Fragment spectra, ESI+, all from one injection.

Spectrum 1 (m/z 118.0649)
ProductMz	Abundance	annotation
118.0651	0.722	C8H8N+ (precursor)
105.0447	0.132
95.0491	0.667
91.0541	0.043	C7H7+ (loss of HCN)
77.0385	0.120	C6H5+ (loss of C2H3N)
65.0023	0.047
58.0654	0.300
53.0389	0.411	C4H5+ (loss of C4H3N)
51.0233	1.000	C4H3+ (loss of C4H5N)
50.0155	0.455	C4H2+•
Best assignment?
The ion is C8H8N+. RT = 919 s

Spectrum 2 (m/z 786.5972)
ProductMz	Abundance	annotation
786.5988	0.045	C44H85NO8P+ (precursor)
185.0770	0.044
184.0733	1.000	C5H15NO4P+
124.9998	0.357	C2H6O4P+
98.9841	0.068	H4O4P+
86.0964	0.517	C5H12N+
71.0730	0.072
60.0810	0.141	C3H10N+
Best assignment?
PC 36:2, C44H84NO8P, [M+H]+; phosphatidylcholine by its class-specific fragments. RT = 926 s

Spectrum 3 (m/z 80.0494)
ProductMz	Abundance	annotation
80.0495	0.279	C5H6N+ (precursor)
54.0342	1.000	C3H4N+ (loss of C2H2)
53.9977	0.105
53.0389	0.060	C4H5+ (loss of HCN)
53.0026	0.167
What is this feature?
The ion is C5H6N+. RT = 922 s

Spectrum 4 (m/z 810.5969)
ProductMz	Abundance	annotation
810.5988	0.068	C46H85NO8P+ (precursor)
185.0770	0.041
184.0733	1.000	C5H15NO4P+
124.9998	0.439	C2H6O4P+
98.9841	0.074	H4O4P+
86.0964	0.675	C5H12N+
71.0730	0.102
60.0810	0.161	C3H10N+
Best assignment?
Level 3: PC 38:4 | C46H84NO8P | [M+H]+. RT = 926 s

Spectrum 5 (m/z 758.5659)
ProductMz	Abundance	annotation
758.5679	0.044	C42H81NO8P+ (precursor)
184.0733	1.000	C5H15NO4P+
124.9998	0.324	C2H6O4P+
98.9841	0.074	H4O4P+
86.0964	0.466	C5H12N+
71.0730	0.073
60.0810	0.116	C3H10N+
Best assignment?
PC 34:2, C42H80NO8P, [M+H]+; phosphatidylcholine by its class-specific fragments. RT = 923 s

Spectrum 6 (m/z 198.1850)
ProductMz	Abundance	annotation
198.1852	1.000	C12H24NO+ (precursor)
188.8797	0.020
149.0968	0.020
141.0006	0.039
117.1062	0.019
109.9445	0.018
95.0857	0.023	C7H11+
95.0489	0.027	C6H7O+
91.0544	0.033	C7H7+
83.0855	0.045	C6H11+
74.0964	0.035	C4H12N+
71.0856	0.029	C5H11+
69.0699	0.215	C5H9+
67.0546	0.021	C5H7+
57.0701	0.142	C4H9+
56.0578	0.082
55.0545	0.358	C4H7+
55.0181	0.045	C3H3O+
53.0389	0.032	C4H5+
53.0025	0.094	C3HO+
51.0233	0.024	C4H3+
50.0154	0.016
Annotation?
The ion is C12H24NO+. RT = 928 s

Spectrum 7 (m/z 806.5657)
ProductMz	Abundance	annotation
806.5701	0.079	C46H81NO8P+ (precursor)
184.0733	1.000	C5H15NO4P+
124.9998	0.383	C2H6O4P+
98.9841	0.068	H4O4P+
86.0963	0.763	C5H12N+
71.0729	0.127
60.0810	0.160	C3H10N+
What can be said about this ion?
Fragments are those of a phosphatidylcholine. Mass fits PC 38:6, C46H80NO8P, as [M+H]+. RT = 914 s

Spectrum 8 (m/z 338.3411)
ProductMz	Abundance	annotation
338.3413	1.000	C22H44NO+ (precursor)
321.3145	0.141
303.3042	0.099
149.1321	0.037	C11H17+
139.1115	0.030	C9H15O+
135.1164	0.049	C10H15+
128.1069	0.025	C7H14NO+
125.0955	0.028	C8H13O+
121.1011	0.147	C9H13+
114.0909	0.096	C6H12NO+
111.1167	0.115	C8H15+
111.0805	0.053	C7H11O+
109.1016	0.103	C8H13+
107.0857	0.093	C8H11+
100.0756	0.095	C5H10NO+
97.1011	0.287	C7H13+
97.0648	0.115	C6H9O+
95.0856	0.202	C7H11+
93.0694	0.051	C7H9+
86.0965	0.043
86.0600	0.045	C4H8NO+
85.1009	0.092	C6H13+
83.0855	0.447	C6H11+
81.0699	0.230	C6H9+
79.0542	0.043
72.0808	0.043
71.0856	0.262	C5H11+
69.0699	0.604	C5H9+
67.0543	0.192	C5H7+
57.0702	0.596	C4H9+
55.0545	0.553	C4H7+
55.0181	0.052
53.0389	0.041
53.0027	0.031
What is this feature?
Lipid FA 22:1 amide (C22H43NO, [M+H]+), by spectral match. Compound class: fatty acid amide. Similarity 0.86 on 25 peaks. RT = 913 s

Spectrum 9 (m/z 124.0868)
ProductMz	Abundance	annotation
124.0868	1.000	C6H10N3+ (precursor)
117.9290	0.056
91.9252	0.077
83.0605	0.101	C4H7N2+ (loss of C2H3N)
82.0524	0.445
56.0498	0.120	C3H6N+ (loss of C3H4N2)
Identity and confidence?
Ion C6H10N3+, likely [M+H]+ of C6H9N3; structure open. RT = 925 s.
Chance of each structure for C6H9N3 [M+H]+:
- 3-imidazol-1-ylprop-1-en-2-amine, C=C(N)Cn1ccnc1: 0.07
- N-(5-methylpyrazol-1-yl)ethanimine, CC=Nn1nccc1C: 0.06
- 1,5,8,8a-tetrahydroimidazo[1,5-a]pyrazine, C1=NCC2CN=CN2C1: 0.04
- other: 0.83

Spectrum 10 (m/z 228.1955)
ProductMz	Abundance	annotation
228.1958	0.139	C13H26NO2+ (precursor)
211.1694	0.060	C13H23O2+ (loss of NH3)
193.1586	0.210	C13H21O+ (loss of H2O + NH3)
176.1518	0.047
175.1480	0.362	C13H19+ (loss of 2 H2O + NH3)
172.0432	0.041
151.1479	0.067	C11H19+ (loss of C2H7NO2)
141.0009	0.044
119.0855	0.125	C9H11+
111.0798	0.092	C7H11O+
109.1012	0.351	C8H13+
105.0698	0.044	C8H9+
97.1010	0.221	C7H13+
96.0888	0.047
95.0855	0.768	C7H11+
95.0493	0.147	C6H7O+
93.0699	0.132	C7H9+
91.0542	0.057	C7H7+
83.0855	0.299	C6H11+
81.0700	0.592	C6H9+
79.0542	0.189	C6H7+
71.0492	0.049	C4H7O+
69.0700	0.393	C5H9+
67.0544	1.000	C5H7+
60.0447	0.070	C2H6NO+
57.0702	0.271	C4H9+
55.0546	0.886	C4H7+
55.0181	0.051	C3H3O+
53.0390	0.131	C4H5+
53.0026	0.203	C3HO+
51.0233	0.143	C4H3+
50.0153	0.050
Annotation?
The ion is C13H26NO2+. RT = 918 s

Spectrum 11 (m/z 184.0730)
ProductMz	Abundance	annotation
184.0735	0.480	C5H15NO4P+ (precursor)
177.9559	0.046
132.9581	0.086
124.9996	0.071	C2H6O4P+ (loss of C3H9N)
117.9797	0.065
116.9715	0.061
113.9641	0.081
105.0337	0.063
102.0917	0.053	C5H12NO+ (loss of H3O3P)
98.9842	0.343	H4O4P+ (loss of C5H11N)
95.0488	0.074
91.9229	0.048
90.9478	0.055
86.0963	0.307	C5H12N+ (loss of H3PO4)
83.0855	0.188
81.0700	0.089
79.0543	0.083
72.9371	0.083
71.0728	0.063
69.0700	0.578	C5H9+
67.9350	0.063
67.0545	0.167	C5H7+
60.0811	0.104	C3H10N+
58.0655	0.063	C3H8N+
57.9351	0.522
57.0702	0.301	C4H9+
56.0499	0.060	C3H6N+
55.9347	0.179
55.0546	1.000	C4H7+
55.0182	0.228	C3H3O+
53.0389	0.073	C4H5+
53.0025	0.228	C3HO+
52.9403	0.047
51.9404	0.205
51.0232	0.062	C4H3+
50.0156	0.048
What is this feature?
The ion is C5H15NO4P+. Possibly formed in the source. RT = 916 s

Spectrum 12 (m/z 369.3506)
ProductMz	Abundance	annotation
369.3511	1.000	C27H45+ (precursor)
243.2110	0.031	C18H27+
189.1632	0.041	C14H21+
184.0732	0.032
175.1477	0.128	C13H19+
161.1322	0.305	C12H17+
149.1321	0.100	C11H17+
147.1169	0.370	C11H15+
135.1169	0.278	C10H15+
133.1008	0.139	C10H13+
123.1166	0.090	C9H15+
121.1010	0.143	C9H13+
119.0854	0.118	C9H11+
111.1165	0.049	C8H15+
109.1012	0.365	C8H13+
107.0853	0.122	C8H11+
105.0699	0.224	C8H9+
105.0448	0.034
97.1011	0.114	C7H13+
95.0855	0.347	C7H11+
95.0488	0.186
93.0698	0.123	C7H9+
91.0541	0.345	C7H7+
85.1011	0.034	C6H13+
83.0856	0.194	C6H11+
81.0698	0.524	C6H9+
79.0541	0.316	C6H7+
71.0856	0.177	C5H11+
69.0699	0.233	C5H9+
67.0543	0.433	C5H7+
65.0387	0.175	C5H5+
57.0701	0.190	C4H9+
55.0545	0.442	C4H7+
53.0389	0.235	C4H5+
53.0025	0.043
51.0232	0.033	C4H3+
Best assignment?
The ion is C27H45+. Likely class: Steroids and steroid derivatives. RT = 929 s

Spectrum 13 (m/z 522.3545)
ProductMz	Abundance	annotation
522.3551	0.392	C26H53NO7P+ (precursor)
184.0733	0.742	C5H15NO4P+
124.9997	0.147	C2H6O4P+
104.1070	1.000	C5H14NO+
98.9842	0.236	H4O4P+
86.0964	0.426	C5H12N+
71.0730	0.364
60.0810	0.319	C3H10N+
58.0653	0.082	C3H8N+
56.0497	0.104	C3H6N+
55.0546	0.063	C4H7+
Annotation?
Level 3: LPC 18:1 | C26H52NO7P | [M+H]+. RT = 926 s

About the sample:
Source: Homo sapiens
Acquired on: Q Exactive
Sample: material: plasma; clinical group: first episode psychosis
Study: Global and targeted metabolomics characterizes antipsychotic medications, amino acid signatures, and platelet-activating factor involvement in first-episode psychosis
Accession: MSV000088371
